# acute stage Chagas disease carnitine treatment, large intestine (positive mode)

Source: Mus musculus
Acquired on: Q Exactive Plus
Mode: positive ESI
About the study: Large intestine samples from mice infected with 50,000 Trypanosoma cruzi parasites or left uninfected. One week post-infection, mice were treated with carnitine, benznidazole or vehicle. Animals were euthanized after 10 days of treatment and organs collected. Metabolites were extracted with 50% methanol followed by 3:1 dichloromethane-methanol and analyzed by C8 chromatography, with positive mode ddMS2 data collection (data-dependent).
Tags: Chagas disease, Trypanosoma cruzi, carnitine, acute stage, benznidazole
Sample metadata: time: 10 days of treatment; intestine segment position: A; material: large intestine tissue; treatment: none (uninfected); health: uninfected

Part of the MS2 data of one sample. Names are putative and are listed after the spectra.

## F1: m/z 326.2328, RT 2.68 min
strong (>30%): 67.0549 [C5H7+] 79.0548 [C6H7+] 81.0704 [C6H9+] 85.0289 [C4H5O2+] 86.0969 [C5H12N+] 93.0703 [C7H9+] 95.0859 [C7H11+] 132.1019 [C6H14NO2+]
medium (5-30%): 69.0705 [C5H9+] 91.0546 [C7H7+]
## F2: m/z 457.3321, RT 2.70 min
strong (>30%): 81.0704 [C6H9+] 93.0703 [C7H9+] 95.0859 [C7H11+] 105.0702 [C8H9+] 107.0858 [C8H11+] 109.1014 [C8H13+] 119.0857 [C9H11+] 121.1013 [C9H13+] 133.1012 [C10H13+] 145.1011 [C11H13+]
## F3: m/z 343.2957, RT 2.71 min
strong (>30%): 240.2319 [C15H30NO+]
medium (5-30%): 57.0706 [C4H9+] 67.0548 [C5H7+] 81.0704 [C6H9+] 85.0288 [C4H5O2+] 91.0546 [C7H7+] 93.0703 [C7H9+] 95.0859 [C7H11+] 109.1014 [C8H13+] 241.2351
## F4: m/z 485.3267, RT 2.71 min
strong (>30%): 81.0704 [C6H9+] 95.0859 [C7H11+] 105.0702 [C8H9+] 107.0858 [C8H11+] 119.0857 [C9H11+] 133.1012 [C10H13+] 145.1012 [C11H13+] 159.1168 [C12H15+] 173.1324 [C13H17+] 187.1481 [C14H19+]
## F5: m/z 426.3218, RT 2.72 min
strong (>30%): 355.2624 [C24H35O2+ (loss of H9NO3)] 373.2731 [C24H37O3+ (loss of 2 H2O + NH3)]
medium (5-30%): 81.0704 [C6H9+] 93.0703 [C7H9+] 95.0859 [C7H11+] 107.0857 [C8H11+] 119.0856 [C9H11+] 133.1012 [C10H13+] 145.1011 [C11H13+] 356.2661
## F6: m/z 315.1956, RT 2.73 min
strong (>30%): 147.0803 [C10H11O+]
medium (5-30%): 81.0704 [C6H9+] 91.0546 [C7H7+] 95.0859 [C7H11+] 119.0493 [C8H7O+] 148.0836 187.1115 269.1896 [C19H25O+ (loss of CH2O2)] 315.1946 [C20H27O3+ (precursor)]
weak (<5%): 119.0857 [C9H11+]
## F7: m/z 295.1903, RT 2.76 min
strong (>30%): 55.0549 [C4H7+] 67.0548 [C5H7+] 79.0547 [C6H7+] 81.0704 [C6H9+] 93.0702 [C7H9+] 95.0858 [C7H11+] 123.0442 [C7H7O2+] 137.0597 [C8H9O2+] 277.1793 [C17H25O3+ (loss of H2O)] 277.2153
## F8: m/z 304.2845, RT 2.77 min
strong (>30%): 88.0761 [C4H10NO+] 304.2839 [C17H38NO3+ (precursor)]
medium (5-30%): 56.0502 [C3H6N+] 57.0706 [C4H9+] 58.0658 [C3H8N+] 71.0861 [C5H11+] 74.0606 [C3H8NO+] 118.0863 [C5H12NO2+] 122.0812 [C4H12NO3+] 256.2630 [C16H34NO+ (loss of CH4O2)]
## F9: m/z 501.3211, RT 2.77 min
strong (>30%): 95.0859 [C7H11+] 105.0701 [C8H9+] 107.0857 [C8H11+] 119.0856 [C9H11+] 145.1011 [C11H13+] 149.0959 [C10H13O+] 159.1166 [C12H15+] 175.1480 [C13H19+] 455.3153 [C29H43O4+ (loss of CH2O2)] 483.3105 [C30H43O5+ (loss of H2O)]
## F10: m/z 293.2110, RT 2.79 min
strong (>30%): 67.0549 [C5H7+] 79.0548 [C6H7+] 81.0704 [C6H9+] 91.0547 [C7H7+] 93.0702 [C7H9+] 95.0859 [C7H11+] 107.0858 [C8H11+] 275.2001 [C18H27O2+ (loss of H2O)] 277.2156 293.2104 [C18H29O3+ (precursor)]
## F11: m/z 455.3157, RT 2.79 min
strong (>30%): 81.0704 [C6H9+] 93.0702 [C7H9+] 95.0859 [C7H11+] 105.0701 [C8H9+] 107.0857 [C8H11+] 109.1014 [C8H13+] 119.0857 [C9H11+] 121.1013 [C9H13+] 133.1011 [C10H13+] 159.1167 [C12H15+]
## F12: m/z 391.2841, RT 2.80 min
strong (>30%): 145.1011 [C11H13+] 309.2570 [C23H33+ (loss of CH6O4)] 337.2523 [C24H33O+ (loss of 3 H2O)] 355.2625 [C24H35O2+ (loss of 2 H2O)] 373.2731 [C24H37O3+ (loss of H2O)]
medium (5-30%): 81.0704 [C6H9+] 95.0859 [C7H11+] 107.0858 [C8H11+] 149.1325 [C11H17+] 310.2603
## F13: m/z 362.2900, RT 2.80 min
strong (>30%): 67.0549 [C5H7+] 69.0705 [C5H9+] 79.0547 [C6H7+] 81.0703 [C6H9+] 88.0219 91.0546 [C7H7+] 93.0703 [C7H9+] 95.0859 [C7H11+] 105.0701 [C8H9+] 116.0530
## F14: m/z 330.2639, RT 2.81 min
strong (>30%): 55.0550 [C4H7+] 67.0548 [C5H7+] 71.0861 [C5H11+] 81.0704 [C6H9+] 83.0860 [C6H11+] 97.1016 [C7H13+] 125.0962 [C8H13O+] 171.1017 [C9H15O3+] 189.1120 [C9H17O4+] 277.2157 [C18H29O2+ (loss of 2 H2O + NH3)]
## F15: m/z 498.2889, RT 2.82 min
strong (>30%): 126.0220 [C2H8NO3S+] 359.2574 [C23H35O3+]
medium (5-30%): 67.0549 [C5H7+] 79.0548 [C6H7+] 81.0704 [C6H9+] 91.0546 [C7H7+] 93.0703 [C7H9+] 95.0859 [C7H11+] 104.1073 [C5H14NO+] 184.0733 [C9H12O4+•]
## F16: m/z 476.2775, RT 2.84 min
strong (>30%): 67.0549 [C5H7+] 81.0704 [C6H9+] 86.0969 [C5H12N+] 95.0859 [C7H11+] 335.2577 [C21H35O3+]
medium (5-30%): 55.0550 [C4H7+] 62.0607 [C2H8NO+] 69.0705 [C5H9+] 79.0547 [C6H7+] 93.0703 [C7H9+]
## F17: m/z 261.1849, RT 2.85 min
strong (>30%): 67.0548 [C5H7+] 81.0704 [C6H9+] 91.0546 [C7H7+] 93.0703 [C7H9+] 95.0859 [C7H11+] 105.0702 [C8H9+] 119.0857 [C9H11+] 131.0855 [C10H11+] 133.1012 [C10H13+] 261.1845 [C17H25O2+ (precursor)]
## F18: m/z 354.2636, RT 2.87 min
strong (>30%): 85.0289 [C4H5O2+]
medium (5-30%): 67.0548 [C5H7+] 81.0704 [C6H9+] 93.0703 [C7H9+] 95.0858 [C7H11+] 100.1125 [C6H14N+] 107.0858 [C8H11+] 294.2422 [C18H32NO2+ (loss of C2H4O2)] 337.2523 354.2644 [C20H36NO4+ (precursor)]
## F19: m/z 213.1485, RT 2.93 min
strong (>30%): 111.0442 [C6H7O2+] 181.1221 [C11H17O2+ (loss of CH4O)]
medium (5-30%): 55.0550 [C4H7+] 72.0814 95.0859 [C7H11+] 107.0858 [C8H11+] 125.0597 [C7H9O2+ (loss of C5H12O)] 135.1169 [C10H15+ (loss of C2H6O3)] 145.1010 [C11H13+ (loss of CH8O3)] 163.1116 [C11H15O+ (loss of CH6O2)]
## F20: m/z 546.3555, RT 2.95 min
strong (>30%): 86.0968 [C5H12N+] 104.1073 [C5H14NO+] 184.0732 [C5H15NO4P+]
medium (5-30%): 60.0815 [C3H10N+] 71.0735 105.1106 124.9998 [C2H6O4P+] 185.0767 546.3555 [C28H53NO7P+ (precursor)]
weak (<5%): 528.3436

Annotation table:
F1 (326.2328): Composition C18H32NO4+; not identified further. Class: Carboxylic acids and derivatives.
Ranked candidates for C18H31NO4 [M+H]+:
  N-<9,10-dihydrojasmonoyl>-(S)-isoleucine, CCCCCC1C(=O)CCC1CC(=O)NC(C(=O)O)C(C)CC, p=21%
  something else, p=79%
F2 (457.3321): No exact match. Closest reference: Asiatic Acid, CC1CCC2(C(=O)O)CCC3(C)C(=CCC4C5(C)CC(O)C(O)C(C)(CO)C5CCC43C)C2C1C ([M+H-H2O]+ 471.3469), shifted by -14.0157 (-CH2). 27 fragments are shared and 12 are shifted. Ion formula C29H45O4+.
F3 (343.2957): Composition C19H39N2O3+; not identified further. Class: Carboxylic acids and derivatives.
F4 (485.3267): Composition C30H45O5+; not identified further.
F5 (426.3218): Composition C24H44NO5+; not identified further. Class: Steroids and steroid derivatives.
F6 (315.1956): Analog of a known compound (CC(C)C1=CC2=CCC3C(C)(C(=O)O)CCCC3(C)C2CC1=O); mass difference -2.0157, -H2. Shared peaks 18, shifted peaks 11. So [M+H]+ of C20H26O3. The scaffold is a hypothesis.
F7 (295.1903): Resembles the [M+H-2H2O]+ spectrum of FA 18:2;O3 (m/z 293.2111); the precursor differs by +O -CH2. (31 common, 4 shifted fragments) Ion formula C17H27O4+. The link is tentative.
F8 (304.2845): Composition C17H38NO3+; not identified further. Class: Organonitrogen compounds.
F9 (501.3211): Likely formula C30H44O6 ([M+H]+, ion C30H45O6+).
Ranked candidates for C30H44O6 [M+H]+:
  Diospyric acid a, C=C1CCC2(C(=O)O)CCC3(C)C(=CCC4C5(C)CCC(O)C(C)(C(=O)O)C5CCC43C)C2C1(C)O, p=8%
  CC1=C(C)C2C3=CCC4C5(C)CC(O)C(O)C(C)(C(=O)O)C5CCC4(C)C3(C)CCC2C(C(=O)O)C1, p=4%
  CC1CC(=O)C2(C)CCC3(C)C(=C(O)C(=O)C4C5(C)CCC(O)C(C)(C(=O)O)C5CCC43C)C2C1C, p=4%
  CC1(C)C=C2C3=CCC4C5(C)CC(O)C(O)C(C)(C(=O)O)C5CCC4(C)C3(C)CCC2(C(=O)O)CC1, p=3%
  something else, p=81%
F10 (293.2110): Composition C18H29O3+; not identified further. Class: Fatty Acyls.
F11 (455.3157): Level 4: C29H43O4+. Possibly an in-source product of F9.
F12 (391.2841): Putatively 12-Ketolithocholic acid (C24H38O4, [M+H]+): CC(CCC(=O)O)C1CCC2C3CCC4CC(O)CCC4(C)C3CC(=O)C12C. Compound class: Lipids and lipid-like molecules > Steroids and steroid derivatives.
F13 (362.2900): Composition C19H40NO5+; not identified further.
F14 (330.2639): Likely formula C18H32O4 ([M+NH4]+, ion C18H36NO4+). Class: Fatty Acyls.
F15 (498.2889): Composition C26H44NO6S+; not identified further.
F16 (476.2775): Composition C23H43NO7P+; not identified further. Class: Glycerophospholipids.
F17 (261.1849): Composition C17H25O2+; not identified further.
F18 (354.2636): Composition C20H36NO4+; not identified further.
F19 (213.1485): Composition C12H21O3+; not identified further.
F20 (546.3555): Level 3: LPC 20:3 | C28H52NO7P | [M+H]+.
